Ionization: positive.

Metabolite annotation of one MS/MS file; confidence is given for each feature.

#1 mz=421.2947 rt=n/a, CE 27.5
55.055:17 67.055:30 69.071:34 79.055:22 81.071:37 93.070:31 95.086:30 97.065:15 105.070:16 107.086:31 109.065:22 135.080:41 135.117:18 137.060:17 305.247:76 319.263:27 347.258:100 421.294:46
The ion is C25H41O5+. (p = 0.98)

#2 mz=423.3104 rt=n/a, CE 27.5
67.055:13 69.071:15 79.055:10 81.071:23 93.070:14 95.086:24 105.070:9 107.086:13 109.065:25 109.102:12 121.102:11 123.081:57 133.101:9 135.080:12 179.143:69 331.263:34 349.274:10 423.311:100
Peaks explained: 331.263 C22H35O2+, 179.143 C12H19O+, 123.081 C8H11O+, 109.065 C7H9O+. Ion C25H43O5+, likely [M+H]+ of C25H42O5; structure open. (p = 0.82).
Structure candidates for C25H42O5 [M+H]+, most likely first: CCCCCc1oc(C=CCCCCCCCCC(=O)OCC(O)CO)c(C)c1C (in silico) (0.16) | not listed (0.84)

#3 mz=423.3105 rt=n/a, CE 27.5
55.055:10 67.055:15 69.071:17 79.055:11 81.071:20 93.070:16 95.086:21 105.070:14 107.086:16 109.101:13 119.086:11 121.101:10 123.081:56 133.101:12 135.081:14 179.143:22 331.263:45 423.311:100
Ion C25H43O5+, likely [M+H]+ of C25H42O5; structure open. (p = 0.81).
Structure candidates for C25H42O5 [M+H]+, most likely first: CCCCCc1oc(C=CCCCCCCCCC(=O)OCC(O)CO)c(C)c1C (in silico) (0.16) | not listed (0.84)

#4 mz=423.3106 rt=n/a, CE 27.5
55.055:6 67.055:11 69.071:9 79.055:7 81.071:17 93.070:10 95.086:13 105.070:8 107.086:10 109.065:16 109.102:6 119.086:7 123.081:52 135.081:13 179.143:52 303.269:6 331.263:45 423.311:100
Peaks explained: 331.263 C22H35O2+, 179.143 C12H19O+, 123.081 C8H11O+, 109.065 C7H9O+, 95.086 C7H11+, 81.071 C6H9+. Ion C25H43O5+, likely [M+H]+ of C25H42O5; structure open. (p = 0.83).
Structure candidates for C25H42O5 [M+H]+, most likely first: CCCCCc1oc(C=CCCCCCCCCC(=O)OCC(O)CO)c(C)c1C (in silico) (0.16) | not listed (0.84)

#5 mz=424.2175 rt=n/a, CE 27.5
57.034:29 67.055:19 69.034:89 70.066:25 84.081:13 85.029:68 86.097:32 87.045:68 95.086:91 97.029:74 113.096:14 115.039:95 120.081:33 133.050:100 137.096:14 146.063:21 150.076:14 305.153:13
The ion is C18H34NO10+. (p = 1.00)

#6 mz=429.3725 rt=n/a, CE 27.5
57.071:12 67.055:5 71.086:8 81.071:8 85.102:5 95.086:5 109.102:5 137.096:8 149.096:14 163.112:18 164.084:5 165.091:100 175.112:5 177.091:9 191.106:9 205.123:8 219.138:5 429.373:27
The ion is C29H49O2+. Class: Prenol lipids. (p = 0.99).
Structure candidates, most likely first: Cc1c(C)c2c(c(C)c1O)C=CC(C)(CCCC(C)CCCC(C)CCCC(C)C)O2 as [M+H]+ (0.12) | Tocopherylquinone, CC1=C(C)C(=O)C(CCC(C)(O)CCCC(C)CCCC(C)CCCC(C)C)=C(C)C1=O as [M+H-H2O]+ (0.09) | Cc1c(C)c2c(c(C)c1O)CCC(C)(CCCC(C)CCCC(C)CCCC(C)(C)O)O2 as [M+H-H2O]+ (0.04) | 13-hydroxy-alpha-tocopherol, Cc1c(C)c2c(c(C)c1O)CCC(C)(CCCC(C)CCCC(C)CCCC(C)CO)O2 as [M+H-H2O]+ (0.03) | not listed (0.72)

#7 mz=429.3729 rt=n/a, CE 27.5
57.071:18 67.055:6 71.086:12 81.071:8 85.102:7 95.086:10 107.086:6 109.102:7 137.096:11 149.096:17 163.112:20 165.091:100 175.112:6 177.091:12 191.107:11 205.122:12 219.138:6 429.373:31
The ion is C29H49O2+. Class: Prenol lipids. (p = 0.99).
Structure candidates, most likely first: Cc1c(C)c2c(c(C)c1O)C=CC(C)(CCCC(C)CCCC(C)CCCC(C)C)O2 as [M+H]+ (0.12) | Tocopherylquinone, CC1=C(C)C(=O)C(CCC(C)(O)CCCC(C)CCCC(C)CCCC(C)C)=C(C)C1=O as [M+H-H2O]+ (0.09) | Cc1c(C)c2c(c(C)c1O)CCC(C)(CCCC(C)CCCC(C)CCCC(C)(C)O)O2 as [M+H-H2O]+ (0.04) | 13-hydroxy-alpha-tocopherol, Cc1c(C)c2c(c(C)c1O)CCC(C)(CCCC(C)CCCC(C)CCCC(C)CO)O2 as [M+H-H2O]+ (0.03) | not listed (0.72)

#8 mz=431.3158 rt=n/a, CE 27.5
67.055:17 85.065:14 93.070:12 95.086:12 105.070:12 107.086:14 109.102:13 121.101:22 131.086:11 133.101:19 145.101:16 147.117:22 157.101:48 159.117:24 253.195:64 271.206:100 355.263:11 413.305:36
The ion is C27H43O4+. Class: Steroids and steroid derivatives. (p = 1.00)

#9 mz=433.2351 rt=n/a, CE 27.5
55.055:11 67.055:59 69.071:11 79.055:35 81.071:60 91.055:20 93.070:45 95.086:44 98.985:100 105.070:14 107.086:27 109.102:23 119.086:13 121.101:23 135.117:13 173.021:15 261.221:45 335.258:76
Ion C21H38O7P+, likely [M+H]+ of C21H37O7P; structure open. Class: Glycerophospholipids. (p = 0.92)

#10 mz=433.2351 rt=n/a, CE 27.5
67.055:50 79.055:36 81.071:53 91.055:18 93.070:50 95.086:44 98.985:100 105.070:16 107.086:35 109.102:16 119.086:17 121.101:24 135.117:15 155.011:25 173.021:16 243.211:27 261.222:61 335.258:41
Ion C21H38O7P+, likely [M+H]+ of C21H37O7P; structure open. (p = 0.92)

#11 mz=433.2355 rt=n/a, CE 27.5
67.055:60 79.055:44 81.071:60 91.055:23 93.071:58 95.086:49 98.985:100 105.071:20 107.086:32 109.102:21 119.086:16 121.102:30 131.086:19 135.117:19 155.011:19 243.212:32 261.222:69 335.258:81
Ion C21H38O7P+, likely [M+H]+ of C21H37O7P; structure open. (p = 0.92)

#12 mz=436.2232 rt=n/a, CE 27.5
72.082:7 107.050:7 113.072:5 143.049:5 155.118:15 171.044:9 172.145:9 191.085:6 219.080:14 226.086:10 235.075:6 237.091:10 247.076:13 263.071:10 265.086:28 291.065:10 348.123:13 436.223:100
Ion C25H30N3O4+, likely [M+H]+ of C25H29N3O4; structure open. (p = 0.94)

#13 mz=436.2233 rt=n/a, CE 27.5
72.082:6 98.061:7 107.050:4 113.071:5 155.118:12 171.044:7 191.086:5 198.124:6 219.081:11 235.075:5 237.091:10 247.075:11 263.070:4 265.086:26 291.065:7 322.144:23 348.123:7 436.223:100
Ion C25H30N3O4+, likely [M+H]+ of C25H29N3O4; structure open. (p = 0.95)

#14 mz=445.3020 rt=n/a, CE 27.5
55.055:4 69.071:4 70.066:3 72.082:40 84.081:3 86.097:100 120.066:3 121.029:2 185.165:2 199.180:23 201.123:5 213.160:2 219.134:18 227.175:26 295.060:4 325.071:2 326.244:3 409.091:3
Ion C21H41N4O6+, likely [M+H]+ of C21H40N4O6; structure open. (p = 0.96)

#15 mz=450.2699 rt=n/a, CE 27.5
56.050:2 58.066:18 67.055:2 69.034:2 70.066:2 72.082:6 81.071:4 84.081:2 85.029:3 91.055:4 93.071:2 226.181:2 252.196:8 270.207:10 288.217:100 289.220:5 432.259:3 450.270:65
Ion C21H40NO9+, likely [M+H]+ of C21H39NO9; structure open. (p = 0.95)

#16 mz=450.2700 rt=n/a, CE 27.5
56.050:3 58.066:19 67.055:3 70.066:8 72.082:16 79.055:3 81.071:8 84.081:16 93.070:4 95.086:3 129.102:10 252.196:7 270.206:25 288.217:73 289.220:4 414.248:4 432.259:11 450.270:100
Ion C21H40NO9+, likely [M+H]+ of C21H39NO9; structure open. (p = 0.95)

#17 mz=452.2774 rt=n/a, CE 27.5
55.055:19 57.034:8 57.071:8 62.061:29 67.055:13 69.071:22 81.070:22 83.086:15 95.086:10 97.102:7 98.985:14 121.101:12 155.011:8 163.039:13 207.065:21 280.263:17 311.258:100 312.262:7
Peaks explained: 311.258 C19H35O3+, 207.065 C11H11O4+, 81.070 C6H9+, 69.071 C5H9+, 62.061 C2H8NO+, 55.055 C4H7+. lysophosphatidylethanolamine; LPE 16:1; C21H42NO7P; [M+H]+.

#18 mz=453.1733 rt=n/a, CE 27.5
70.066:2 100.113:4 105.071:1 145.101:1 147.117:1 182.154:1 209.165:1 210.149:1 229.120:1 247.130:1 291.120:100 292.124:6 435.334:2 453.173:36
Ion C20H30NaO10+, likely [M+Na]+ of C20H30O10; structure open. (p = 0.96)

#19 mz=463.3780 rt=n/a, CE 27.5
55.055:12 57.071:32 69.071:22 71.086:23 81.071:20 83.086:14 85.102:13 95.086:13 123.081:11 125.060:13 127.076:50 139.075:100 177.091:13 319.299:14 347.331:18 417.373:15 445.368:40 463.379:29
The ion is C29H51O4+. (p = 0.98)

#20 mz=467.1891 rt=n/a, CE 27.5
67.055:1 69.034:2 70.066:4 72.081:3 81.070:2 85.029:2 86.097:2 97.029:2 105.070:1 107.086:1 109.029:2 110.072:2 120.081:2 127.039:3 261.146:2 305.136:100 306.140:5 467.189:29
Ion C21H32NaO10+, likely [M+Na]+ of C21H32O10; structure open. (p = 0.95)

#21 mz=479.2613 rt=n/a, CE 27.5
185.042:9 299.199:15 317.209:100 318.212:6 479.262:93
Ion C24H40NaO8+, likely [M+Na]+ of C24H40O8; structure open. (p = 0.99)

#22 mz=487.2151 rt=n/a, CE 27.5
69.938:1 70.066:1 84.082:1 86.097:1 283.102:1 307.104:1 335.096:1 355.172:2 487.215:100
No confident match or formula.

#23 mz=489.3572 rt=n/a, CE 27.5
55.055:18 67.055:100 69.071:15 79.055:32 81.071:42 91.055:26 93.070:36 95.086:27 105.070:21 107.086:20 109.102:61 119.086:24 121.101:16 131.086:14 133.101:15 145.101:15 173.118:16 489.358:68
The ion is C30H49O5+. (p = 1.00)

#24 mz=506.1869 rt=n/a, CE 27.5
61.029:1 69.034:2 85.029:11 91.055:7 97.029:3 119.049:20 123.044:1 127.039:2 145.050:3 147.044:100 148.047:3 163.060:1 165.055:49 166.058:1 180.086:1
Assigned ions: 165.055 C9H9O3+, 147.044 C9H7O2+. Ion C21H32NO13+, likely [M+NH4]+ of C21H28O13; structure open. (p = 1.00).
Structure candidates for C21H28O13 [M+NH4]+, most likely first: O=C(C=Cc1ccc(OC2OC(CO)C(O)C(O)C2O)cc1)OC1OC(CO)C(O)C(O)C1O (in silico) (0.20) | not listed (0.80)

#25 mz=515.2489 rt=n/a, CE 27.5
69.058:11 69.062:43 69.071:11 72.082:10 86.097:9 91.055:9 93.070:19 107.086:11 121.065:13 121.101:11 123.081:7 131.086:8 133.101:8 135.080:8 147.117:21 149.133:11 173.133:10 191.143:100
The ion is C25H39O11+. (p = 0.98)

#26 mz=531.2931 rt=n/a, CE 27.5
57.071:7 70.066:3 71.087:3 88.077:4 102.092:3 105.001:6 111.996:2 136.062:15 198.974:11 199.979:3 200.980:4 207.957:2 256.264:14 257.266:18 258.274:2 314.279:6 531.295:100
Unassigned.

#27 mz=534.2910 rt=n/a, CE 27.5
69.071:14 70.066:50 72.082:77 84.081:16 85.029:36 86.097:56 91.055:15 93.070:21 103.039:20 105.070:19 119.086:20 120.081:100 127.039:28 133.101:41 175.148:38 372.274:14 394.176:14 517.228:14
The ion is C25H44NO11+. (p = 1.00)

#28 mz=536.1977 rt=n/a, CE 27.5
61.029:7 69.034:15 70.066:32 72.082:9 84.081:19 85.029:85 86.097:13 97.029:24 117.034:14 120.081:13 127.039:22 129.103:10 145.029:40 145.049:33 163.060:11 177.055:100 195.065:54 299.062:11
Peaks explained: 195.065 C10H11O4+, 177.055 C10H9O3+, 85.029 C4H5O2+. The ion is C22H34NO14+. (p = 1.00)

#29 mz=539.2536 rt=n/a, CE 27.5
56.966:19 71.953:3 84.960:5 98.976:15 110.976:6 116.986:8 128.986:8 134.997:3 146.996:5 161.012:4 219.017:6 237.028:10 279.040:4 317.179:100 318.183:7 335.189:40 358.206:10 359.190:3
Unknown.
